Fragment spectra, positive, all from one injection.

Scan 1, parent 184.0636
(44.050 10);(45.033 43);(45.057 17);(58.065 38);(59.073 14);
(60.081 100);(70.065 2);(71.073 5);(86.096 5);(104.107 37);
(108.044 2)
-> The ion is C5H14NO4S+. Class: Organic sulfuric acids and derivatives. Eluted at 1.6 min.
Fragment ions: 44.050 C2H6N+; 45.033 C2H5O+; 58.065 C3H8N+; 60.081 C3H10N+; 86.096 C5H12N+ (loss of H2O4S); 104.107 C5H14NO+ (loss of SO3)

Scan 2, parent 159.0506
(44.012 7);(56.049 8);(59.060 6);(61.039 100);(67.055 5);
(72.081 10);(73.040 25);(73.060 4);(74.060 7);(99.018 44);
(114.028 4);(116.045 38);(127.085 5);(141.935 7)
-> C4H6N4O3, [M+H]+: Allantoin or an isomer (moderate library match). N=C(O)NC1N=C(O)N=C1O The isomer allantonin (NC(=O)Nc1[nH]c(=O)[nH]c1O) fits about as well. Compound class: Organoheterocyclic compounds / Azoles. Eluted at 1.6 min.
Fragment ions: 73.040 C2H5N2O+ (loss of C2H2N2O2); 99.018 C3H3N2O2+ (loss of CH4N2O); 116.045 C3H6N3O2+ (loss of HNCO)

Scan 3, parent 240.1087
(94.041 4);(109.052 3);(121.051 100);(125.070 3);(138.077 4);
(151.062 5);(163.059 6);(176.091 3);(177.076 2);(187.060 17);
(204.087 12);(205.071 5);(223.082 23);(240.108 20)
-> Likely formula C9H13N5O3 ([M+H]+, ion C9H14N5O3+). Class: Imidazopyrimidines. Eluted at 1.9 min.
Fragment ions: 121.051 C5H5N4+; 151.062 C6H7N4O+ (loss of C3H7NO2); 187.060 C9H7N4O+ (loss of 2 H2O + NH3); 204.087 C9H10N5O+ (loss of 2 H2O); 205.071 C9H9N4O2+ (loss of H2O + NH3); 223.082 C9H11N4O3+ (loss of NH3); 240.108 C9H14N5O3+ precursor

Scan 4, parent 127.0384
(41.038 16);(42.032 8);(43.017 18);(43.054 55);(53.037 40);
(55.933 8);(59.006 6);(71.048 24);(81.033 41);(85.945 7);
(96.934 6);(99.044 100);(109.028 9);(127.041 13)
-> The ion is C6H7O3+. This ion alone may not settle the call. Eluted at 2.1 min.
Fragment ions: 41.038 C3H5+ (loss of C3H2O3); 43.054 C3H7+ (loss of C3O3); 71.048 C4H7O+ (loss of C2O2); 81.033 C5H5O+ (loss of CH2O2); 99.044 C5H7O2+ (loss of CO); 109.028 C6H5O2+ (loss of H2O)

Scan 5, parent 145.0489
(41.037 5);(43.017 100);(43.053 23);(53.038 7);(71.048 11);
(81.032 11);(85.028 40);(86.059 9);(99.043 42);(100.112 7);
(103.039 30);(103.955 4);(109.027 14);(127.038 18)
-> The ion is C6H9O4+. Eluted at 2.1 min.
Fragment ions: 43.017 C2H3O+; 53.038 C4H5+ (loss of C2H4O4); 71.048 C4H7O+ (loss of C2H2O3); 81.032 C5H5O+ (loss of CH2O2 + H2O); 85.028 C4H5O2+ (loss of C2H4O2); 99.043 C5H7O2+ (loss of CH2O2); 103.039 C4H7O3+ (loss of C2H2O); 127.038 C6H7O3+ (loss of H2O)

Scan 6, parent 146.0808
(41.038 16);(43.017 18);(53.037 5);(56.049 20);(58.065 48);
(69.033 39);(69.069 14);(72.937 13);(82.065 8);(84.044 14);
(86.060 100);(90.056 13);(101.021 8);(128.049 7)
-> Likely formula C6H11NO3 ([M+H]+, ion C6H12NO3+). Eluted at 2.2 min.
Chance of each structure for C6H11NO3 [M+H]+: 4-acetamidobutanoate, CC(=O)NCCCC(=O)O 0.27; something else 0.73
Fragment ions: 41.038 C3H5+; 43.017 C2H3O+; 56.049 C3H6N+ (loss of C3H6O3); 58.065 C3H8N+ (loss of C3H4O3); 69.033 C4H5O+ (loss of C2H7NO2); 69.069 C5H9+ (loss of CH3NO3); 82.065 C5H8N+ (loss of CH2O2 + H2O); 84.044 C4H6NO+ (loss of C2H6O2); 86.060 C4H8NO+ (loss of C2H4O2)

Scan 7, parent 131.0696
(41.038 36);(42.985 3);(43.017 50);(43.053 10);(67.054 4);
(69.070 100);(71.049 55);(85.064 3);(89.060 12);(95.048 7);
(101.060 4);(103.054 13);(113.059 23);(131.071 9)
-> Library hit: Mevalolactone; C6H10O3; [M+H]+; CC1(O)CCOC(=O)C1. Belongs to Organoheterocyclic compounds / Lactones. Eluted at 2.2 min.
Fragment ions: 41.038 C3H5+ (loss of C3H6O3); 43.017 C2H3O+ (loss of C4H8O2); 43.053 C3H7+ (loss of C3H4O3); 67.054 C5H7+ (loss of CH2O2 + H2O); 69.070 C5H9+ (loss of CH2O3); 71.049 C4H7O+ (loss of C2H4O2); 85.064 C5H9O+ (loss of CH2O2); 89.060 C4H9O2+ (loss of C2H2O); 95.048 C6H7O+ (loss of 2 H2O); 113.059 C6H9O2+ (loss of H2O); 131.071 C6H11O3+ precursor

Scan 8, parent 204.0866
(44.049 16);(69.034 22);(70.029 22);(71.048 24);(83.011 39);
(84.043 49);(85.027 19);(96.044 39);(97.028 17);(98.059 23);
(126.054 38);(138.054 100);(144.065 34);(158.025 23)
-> The ion is C8H14NO5+. Eluted at 2.3 min.
Chance of each structure: N-acetylglucosamine, CC(=O)NC1C(O)OC(CO)C(O)C1O as [M+H-H2O]+ 0.26; N-Acetyl-D-Mannosamine, CC(=O)NC(C=O)C(O)C(O)C(O)CO as [M+H-H2O]+ 0.08; CC(=O)NC1C(O)C(O)OC(CO)C1O as [M+H-H2O]+ 0.04; CC1=NC2C(O1)OC(CO)C(O)C2O as [M+H]+ 0.03; something else 0.59
Fragment ions: 44.049 C2H6N+; 69.034 C4H5O+; 70.029 C3H4NO+; 71.048 C4H7O+; 85.027 C4H5O2+; 96.044 C5H6NO+; 97.028 C5H5O2+; 98.059 C5H8NO+; 126.054 C6H8NO2+ (loss of C2H6O3); 138.054 C7H8NO2+ (loss of CH6O3); 144.065 C6H10NO3+ (loss of C2H4O2)

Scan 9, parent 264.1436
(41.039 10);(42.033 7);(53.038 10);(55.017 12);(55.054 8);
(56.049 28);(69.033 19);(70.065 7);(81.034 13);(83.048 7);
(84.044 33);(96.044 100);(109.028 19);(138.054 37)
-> Likely formula C11H21NO6 ([M+H]+, ion C11H22NO6+). Class: Organooxygen compounds. Eluted at 2.3 min.
Chance of each structure for C11H21NO6 [M+H]+: CC(=O)NC1C(OC(C)C)OC(CO)C(O)C1O 0.11; CCCOC1OC(CO)C(O)C(O)C1NC(C)=O 0.07; CC(=O)NC1C(O)OC(CO)C(O)C1OC(C)C 0.04; something else 0.78
Fragment ions: 41.039 C3H5+; 42.033 C2H4N+; 53.038 C4H5+; 55.054 C4H7+; 56.049 C3H6N+; 69.033 C4H5O+; 70.065 C4H8N+; 81.034 C5H5O+; 83.048 C5H7O+; 84.044 C4H6NO+; 96.044 C5H6NO+; 109.028 C6H5O2+; 138.054 C7H8NO2+

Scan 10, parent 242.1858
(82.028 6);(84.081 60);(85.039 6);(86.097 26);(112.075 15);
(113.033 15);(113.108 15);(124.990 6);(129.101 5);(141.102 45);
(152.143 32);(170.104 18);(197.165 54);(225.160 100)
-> Likely formula C12H23N3O2 ([M+H]+, ion C12H24N3O2+). Eluted at 2.4 min.
Chance of each structure for C12H23N3O2 [M+H]+: 3-(4-aminobutyl)-6-(2-methylpropyl)piperazine-2,5-dione, CC(C)CC1NC(=O)C(CCCCN)NC1=O 0.40; 3-(4-aminobutyl)-6-[(2S)-butan-2-yl]piperazine-2,5-dione, CCC(C)C1NC(=O)C(CCCCN)NC1=O (in silico) 0.10; something else 0.50
Fragment ions: 82.028 C4H4NO+; 84.081 C5H10N+; 85.039 C3H5N2O+; 86.097 C5H12N+; 112.075 C6H10NO+; 113.108 C6H13N2+; 129.101 C6H13N2O+; 141.102 C7H13N2O+; 152.143 C10H18N+ (loss of C2H6N2O2); 197.165 C11H21N2O+ (loss of CH3NO); 225.160 C12H21N2O2+ (loss of NH3)

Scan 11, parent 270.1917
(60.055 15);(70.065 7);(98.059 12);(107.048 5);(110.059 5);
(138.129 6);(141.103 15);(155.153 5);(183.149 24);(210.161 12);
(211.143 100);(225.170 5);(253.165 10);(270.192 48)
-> Likely formula C12H23N5O2 ([M+H]+, ion C12H24N5O2+). Class: Carboxylic acids and derivatives. Eluted at 2.5 min.
Chance of each structure for C12H23N5O2 [M+H]+: cyclo(L-Leu-Arg), CC(C)CC1NC(=O)C(CCCNC(=N)N)NC1=O 0.39; CCC(C)C1NC(=O)C(CCCNC(=N)N)NC1=O (in silico) 0.04; something else 0.57
Fragment ions: 70.065 C4H8N+; 98.059 C5H8NO+; 110.059 C6H8NO+; 141.103 C7H13N2O+; 155.153 C9H19N2+; 183.149 C10H19N2O+ (loss of C2H5N3O); 211.143 C11H19N2O2+ (loss of CH5N3); 225.170 C11H21N4O+ (loss of CH3NO); 253.165 C12H21N4O2+ (loss of NH3); 270.192 C12H24N5O2+ precursor

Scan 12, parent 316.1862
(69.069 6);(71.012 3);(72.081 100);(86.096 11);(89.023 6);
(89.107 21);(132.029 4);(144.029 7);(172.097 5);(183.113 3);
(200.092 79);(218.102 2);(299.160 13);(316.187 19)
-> The ion is C14H26N3O5+. Class: Carboxylic acids and derivatives. Eluted at 2.5 min.
Fragment ions: 69.069 C5H9+; 72.081 C4H10N+; 86.096 C5H12N+; 89.023 C3H5O3+; 89.107 C4H13N2+; 144.029 C5H6NO4+; 172.097 C8H14NO3+; 200.092 C9H14NO4+; 299.160 C14H23N2O5+ (loss of NH3); 316.187 C14H26N3O5+ precursor

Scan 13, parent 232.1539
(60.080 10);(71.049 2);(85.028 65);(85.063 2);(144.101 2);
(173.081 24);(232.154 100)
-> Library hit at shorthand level: CAR 4:0 | C11H22NO4 | [M]+. Belongs to acylcarnitine. Eluted at 2.6 min.
Fragment ions: 60.080 C3H10N+; 71.049 C4H7O+; 85.028 C4H5O2+; 144.101 C7H14NO2+ (loss of C4H8O2); 173.081 C8H13O4+ (loss of C3H9N); 232.154 C11H22NO4+ precursor

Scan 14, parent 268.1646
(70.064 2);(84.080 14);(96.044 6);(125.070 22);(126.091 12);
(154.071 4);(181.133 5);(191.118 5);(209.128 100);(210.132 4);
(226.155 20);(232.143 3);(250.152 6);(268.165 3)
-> Likely formula C13H21N3O3 ([M+H]+, ion C13H22N3O3+). Class: Carboxylic acids and derivatives. Eluted at 2.9 min.
Chance of each structure for C13H21N3O3 [M+H]+: CC(=O)NCCCCC1NC(=O)C2CCCN2C1=O (in silico) 0.21; something else 0.79
Fragment ions: 96.044 C5H6NO+; 125.070 C6H9N2O+; 126.091 C7H12NO+; 181.133 C10H17N2O+ (loss of C3H5NO2); 191.118 C11H15N2O+ (loss of C2H7NO2); 209.128 C11H17N2O2+ (loss of C2H5NO); 226.155 C11H20N3O2+ (loss of C2H2O); 268.165 C13H22N3O3+ precursor

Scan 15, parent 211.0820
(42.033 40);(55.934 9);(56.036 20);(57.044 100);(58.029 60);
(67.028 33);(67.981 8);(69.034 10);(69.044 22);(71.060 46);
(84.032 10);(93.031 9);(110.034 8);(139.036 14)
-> Likely formula C8H10N4O3 ([M+H]+, ion C8H11N4O3+). Class: Imidazopyrimidines. Eluted at 2.9 min.
Chance of each structure for C8H10N4O3 [M+H]+: 1,3,7-trimethyluric acid, Cn1c(=O)c2c(nc(O)n2C)n(C)c1=O 0.27; 8-methoxy-1,3-dimethyl-7H-purine-2,6-dione, COc1nc2c([nH]1)c(=O)n(C)c(=O)n2C 0.08; 1,3,9-trimethyluric acid, Cn1c(=O)c2[nH]c(=O)n(C)c2n(C)c1=O 0.07; 2-methoxy-1,7-dimethyl-9H-purine-6,8-dione, COc1nc2nc(O)n(C)c2c(=O)n1C (in silico) 0.03; something else 0.55
Fragment ions: 42.033 C2H4N+; 57.044 C2H5N2+; 58.029 C2H4NO+; 67.028 C3H3N2+; 69.034 C4H5O+; 69.044 C3H5N2+; 71.060 C3H7N2+; 110.034 C4H4N3O+

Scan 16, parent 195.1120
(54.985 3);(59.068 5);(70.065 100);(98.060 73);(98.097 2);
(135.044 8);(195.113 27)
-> The ion is C10H15N2O2+. Eluted at 3.0 min.
Fragment ions: 70.065 C4H8N+; 98.060 C5H8NO+ (loss of C5H7NO); 135.044 C8H7O2+ (loss of C2H8N2); 195.113 C10H15N2O2+ precursor

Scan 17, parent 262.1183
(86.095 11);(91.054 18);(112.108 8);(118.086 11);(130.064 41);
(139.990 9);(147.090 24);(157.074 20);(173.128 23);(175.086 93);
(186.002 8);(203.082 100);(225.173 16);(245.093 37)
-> The ion is C13H16N3O3+. Eluted at 3.1 min.
Chance of each structure for C13H12N2O3 [M+NH4]+: 1-acetyl-3-benzylidenepiperazine-2,5-dione, CC(=O)N1CC(=O)NC(=Cc2ccccc2)C1=O 0.15; something else 0.85
Fragment ions: 86.095 C5H12N+; 91.054 C7H7+; 118.086 C5H12NO2+; 130.064 C9H8N+; 147.090 C9H11N2+; 175.086 C10H11N2O+ (loss of C3H5NO2); 203.082 C11H11N2O2+ (loss of C2H5NO); 245.093 C13H13N2O3+ (loss of NH3)

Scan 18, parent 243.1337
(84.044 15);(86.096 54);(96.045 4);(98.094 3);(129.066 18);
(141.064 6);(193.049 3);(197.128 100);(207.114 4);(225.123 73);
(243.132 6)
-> Likely formula C11H18N2O4 ([M+H]+, ion C11H19N2O4+). Class: Carboxylic acids and derivatives. Eluted at 3.4 min.
Chance of each structure for C11H18N2O4 [M+H]+: 3-(5-butan-2-yl-3,6-dioxopiperazin-2-yl)propanoic acid, CCC(C)C1NC(=O)C(CCC(=O)O)NC1=O 0.07; PyroglutamylIsoleucine, CCC(C)C(NC(=O)C1CCC(=O)N1)C(=O)O 0.06; Pyroglutamylleucine, CC(C)CC(NC(=O)C1CCC(=O)N1)C(=O)O 0.05; something else 0.82
Fragment ions: 84.044 C4H6NO+; 86.096 C5H12N+; 129.066 C5H9N2O2+; 197.128 C10H17N2O2+ (loss of CH2O2); 225.123 C11H17N2O3+ (loss of H2O); 243.132 C11H19N2O4+ precursor

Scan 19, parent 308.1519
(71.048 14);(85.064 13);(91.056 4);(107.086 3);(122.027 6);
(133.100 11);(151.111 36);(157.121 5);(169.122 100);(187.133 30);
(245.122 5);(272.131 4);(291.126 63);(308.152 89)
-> The ion is C13H26NO5S+. Class: Carboxylic acids and derivatives. Eluted at 3.4 min.
Fragment ions: 71.048 C4H7O+; 85.064 C5H9O+; 122.027 C3H8NO2S+; 133.100 C10H13+; 151.111 C10H15O+; 169.122 C10H17O2+; 187.133 C10H19O3+; 291.126 C13H23O5S+ (loss of NH3); 308.152 C13H26NO5S+ precursor

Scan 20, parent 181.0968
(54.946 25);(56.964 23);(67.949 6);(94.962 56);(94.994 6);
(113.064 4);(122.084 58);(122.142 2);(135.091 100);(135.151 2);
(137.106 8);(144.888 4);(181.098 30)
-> The ion is C9H13N2O2+. Eluted at 3.8 min.
Fragment ions: 122.084 C7H10N2+•; 135.091 C8H11N2+ (loss of CH2O2); 137.106 C8H13N2+ (loss of CO2); 181.098 C9H13N2O2+ precursor

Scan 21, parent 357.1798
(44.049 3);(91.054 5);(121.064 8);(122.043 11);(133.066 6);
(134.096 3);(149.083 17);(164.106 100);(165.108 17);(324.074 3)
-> Likely formula C20H24N2O4 ([M+H]+, ion C20H25N2O4+). Eluted at 3.8 min.
Chance of each structure for C20H24N2O4 [M+H]+: CCOc1ccc(CC(N)C(=O)NC(Cc2ccccc2)C(=O)O)cc1 0.22; something else 0.78
Fragment ions: 91.054 C7H7+; 121.064 C8H9O+; 149.083 C9H11NO+•; 164.106 C10H14NO+

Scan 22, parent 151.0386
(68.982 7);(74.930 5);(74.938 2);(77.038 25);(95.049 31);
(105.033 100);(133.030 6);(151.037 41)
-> The ion is C8H7O3+. Eluted at 4.3 min.
Chance of each structure for C8H6O3 [M+H]+: Benzoylformic acid, O=C(O)C(=O)c1ccccc1 0.36; 4-Carboxybenzaldehyde, O=Cc1ccc(C(=O)O)cc1 0.06; something else 0.58
Fragment ions: 77.038 C6H5+ (loss of C2H2O3); 95.049 C6H7O+ (loss of C2O2); 105.033 C7H5O+ (loss of CH2O2); 151.037 C8H7O3+ precursor

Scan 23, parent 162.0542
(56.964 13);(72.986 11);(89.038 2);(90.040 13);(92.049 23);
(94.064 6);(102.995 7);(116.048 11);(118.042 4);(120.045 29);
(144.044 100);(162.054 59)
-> Likely formula C9H7NO2 ([M+H]+, ion C9H8NO2+). Eluted at 4.5 min.
Chance of each structure for C9H7NO2 [M+H]+: 2,4-Quinolinediol, Oc1cc(O)c2ccccc2n1 0.33; 2,8-Quinolinediol, O=c1ccc2cccc(O)c2[nH]1 0.05; 2-(ethynylamino)benzoic acid, C#CNc1ccccc1C(=O)O 0.03; something else 0.59
Fragment ions: 92.049 C6H6N+ (loss of C3H2O2); 116.048 C8H6N+ (loss of CH2O2); 144.044 C9H6NO+ (loss of H2O); 162.054 C9H8NO2+ precursor

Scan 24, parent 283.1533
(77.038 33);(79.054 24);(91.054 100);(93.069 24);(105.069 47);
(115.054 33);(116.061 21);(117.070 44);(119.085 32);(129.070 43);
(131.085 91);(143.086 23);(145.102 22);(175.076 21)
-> The ion is C15H23O5+. Eluted at 5.2 min.
Fragment ions: 77.038 C6H5+; 79.054 C6H7+; 91.054 C7H7+; 93.069 C7H9+; 105.069 C8H9+; 115.054 C9H7+; 116.061 C9H8+•; 117.070 C9H9+; 119.085 C9H11+; 129.070 C10H9+; 131.085 C10H11+; 143.086 C11H11+

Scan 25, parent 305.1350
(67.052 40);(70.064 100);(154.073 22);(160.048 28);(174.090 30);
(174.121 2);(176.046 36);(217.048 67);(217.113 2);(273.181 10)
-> No annotation. Eluted at 5.2 min.

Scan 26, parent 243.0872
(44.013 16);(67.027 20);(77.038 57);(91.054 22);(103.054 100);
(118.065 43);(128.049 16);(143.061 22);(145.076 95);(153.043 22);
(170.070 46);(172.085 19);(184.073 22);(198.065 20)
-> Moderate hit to lumichrome, c12nc3cc(C)c(C)cc3nc1c(=O)[nH]c(=O)[nH]2; C12H10N4O2 as [M+H]+. The formula is firmer than the structure. Compound class: Organoheterocyclic compounds > Pteridines and derivatives. Eluted at 5.4 min.
Fragment ions: 77.038 C6H5+; 91.054 C7H7+; 103.054 C8H7+; 118.065 C8H8N+; 128.049 C9H6N+; 143.061 C9H7N2+; 145.076 C9H9N2+ (loss of C3H2N2O2); 170.070 C10H8N3+ (loss of C2H3NO2); 198.065 C11H8N3O+ (loss of CH3NO)

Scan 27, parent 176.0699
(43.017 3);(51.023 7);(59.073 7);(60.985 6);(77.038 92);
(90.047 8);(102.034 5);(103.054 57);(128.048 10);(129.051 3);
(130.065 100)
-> Likely formula C10H9NO2 ([M+H]+, ion C10H10NO2+). Eluted at 5.6 min.
Fragment ions: 51.023 C4H3+; 77.038 C6H5+ (loss of C4H5NO2); 102.034 C7H4N+ (loss of C3H6O2); 103.054 C8H7+ (loss of C2H3NO2); 128.048 C9H6N+ (loss of CH4O2); 130.065 C9H8N+ (loss of CH2O2)

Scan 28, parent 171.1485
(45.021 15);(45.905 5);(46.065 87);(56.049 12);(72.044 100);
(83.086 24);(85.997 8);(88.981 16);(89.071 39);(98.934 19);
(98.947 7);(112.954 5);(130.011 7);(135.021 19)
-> [M+H]+ of C9H18N2O: 3-Cyclohexyl-1,1-dimethylurea, CN(C)C(=O)NC1CCCCC1, or an isomer much like it. Class: Organic carbonic acids and derivatives. Eluted at 5.8 min.
Chance of each structure for C9H18N2O [M+H]+: 3-Cyclohexyl-1,1-dimethylurea, CN(C)C(=O)NC1CCCCC1 0.43; something else 0.57
Fragment ions: 46.065 C2H8N+; 56.049 C3H6N+; 72.044 C3H6NO+ (loss of C6H13N); 83.086 C6H11+ (loss of C3H8N2O); 89.071 C3H9N2O+ (loss of C6H10)

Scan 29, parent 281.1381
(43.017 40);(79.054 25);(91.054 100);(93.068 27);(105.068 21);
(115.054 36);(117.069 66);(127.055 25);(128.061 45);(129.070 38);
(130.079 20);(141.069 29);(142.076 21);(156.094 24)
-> The ion is C15H21O5+. Eluted at 6.1 min.
Fragment ions: 43.017 C2H3O+; 79.054 C6H7+; 91.054 C7H7+; 115.054 C9H7+; 117.069 C9H9+; 128.061 C10H8+•; 129.070 C10H9+; 141.069 C11H9+

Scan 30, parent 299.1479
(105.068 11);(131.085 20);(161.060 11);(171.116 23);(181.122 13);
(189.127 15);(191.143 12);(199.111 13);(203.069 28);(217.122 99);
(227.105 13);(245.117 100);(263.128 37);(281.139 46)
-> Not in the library, but it fragments like tagitinin A (C=C1C(=O)OC2CC(C)C3(O)CC(O)C(C)(CC(OC(=O)C(C)C)C12)O3) offset by -70.0419 = -C4H6O. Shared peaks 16, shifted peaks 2. So [M+H]+ of C15H22O6. The link is tentative. Eluted at 6.1 min.
Fragment ions: 131.085 C10H11+; 171.116 C13H15+; 189.127 C13H17O+; 199.111 C14H15O+; 217.122 C14H17O2+ (loss of CH6O4); 227.105 C15H15O2+ (loss of H8O4); 245.117 C15H17O3+ (loss of 3 H2O); 263.128 C15H19O4+ (loss of 2 H2O); 281.139 C15H21O5+ (loss of H2O)

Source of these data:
Species: Aspergillus section Flavi
Instrument: Agilent Quadrupole Time-of-Flight LC/MS
Sample metadata: medium: Czapek yeast agar (CYA); extract: isopropanol:ethyl acetate (1:3) with 1% formic acid; material: agar culture plugs; time: 7 days
Project: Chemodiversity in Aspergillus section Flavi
